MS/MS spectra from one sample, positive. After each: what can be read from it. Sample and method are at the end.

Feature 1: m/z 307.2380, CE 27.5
307.237 (21) [precursor] | 290.212 (67) [C18H28NO2+ (loss of NH3)] | 264.196 (85) [C16H26NO2+ (loss of C2H5N)]
259.097 (9) | 246.185 (36) [C16H24NO+ (loss of C2H7NO)] | 245.231 (8)
218.191 (6) [C15H24N+ (loss of C3H7NO2)] | 215.070 (4) | 148.112 (7) [C10H14N+ (loss of C8H17NO2)]
146.097 (4) [C10H12N+ (loss of C8H19NO2)] | 134.097 (18) [C9H12N+ (loss of C9H19NO2)] | 122.097 (100) [C8H12N+ (loss of C10H19NO2)]
121.089 (12) [C8H11N+•] | 120.081 (9) [C8H10N+ (loss of C10H21NO2)] | 110.097 (6) [C7H12N+ (loss of C11H19NO2)]
109.101 (5) [C8H13+ (loss of C10H18N2O2)] | 108.081 (11) [C7H10N+ (loss of C11H21NO2)] | 107.086 (4) [C8H11+]
97.066 (10) [C6H9O+] | 95.086 (8) [C7H11+] | 93.071 (8) [C7H9+]
81.071 (10) [C6H9+] | 79.055 (5) [C6H7+] | 70.066 (5) [C4H8N+]
69.071 (9) [C5H9+] | 67.055 (6) [C5H7+] | 56.966 (10)
55.055 (6) [C4H7+]
Composition C18H31N2O2+; not identified further. (p = 0.91).

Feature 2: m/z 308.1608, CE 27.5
303.087 (4) | 237.124 (15) [C12H17N2O3+ (loss of C3H5NO)] | 166.086 (65) [C9H12NO2+ (loss of C6H10N2O2)]
147.044 (9) [C9H7O2+ (loss of C6H15N3O2)] | 143.082 (35) [C6H11N2O2+ (loss of C9H11NO2)] | 120.081 (100) [C8H10N+ (loss of C7H12N2O4)]
115.087 (57) [C5H11N2O+ (loss of C10H11NO3)] | 98.976 (7) | 85.029 (6) [C4H5O2+]
84.081 (10) [C5H10N+] | 84.045 (6) [C4H6NO+] | 76.022 (6)
72.082 (5) [C4H10N+] | 70.066 (10) [C4H8N+] | 56.966 (6)
C15H22N3O4+; most likely C15H21N3O4 as [M+H]+. No structure assigned. (p = 0.95).

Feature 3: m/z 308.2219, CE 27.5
137.060 (100) [C8H9O2+ (loss of C10H21NO)] | 122.037 (7)
Putatively Dihydrocapsaicin (C18H29NO3, [M+H]+): COc1cc(CNC(=O)CCCCCCC(C)C)ccc1O Could also be n-vanillyldecanamide (CCCCCCCCCC(=O)NCc1ccc(O)c(OC)c1). Belongs to Benzenoids > Phenols.

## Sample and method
Study organism: Juncus setchuensis
Mass spectrometer: Q Exactive
Project: Reference metabolome of Juncus setchuensis, several tissues, redundant spectra removed
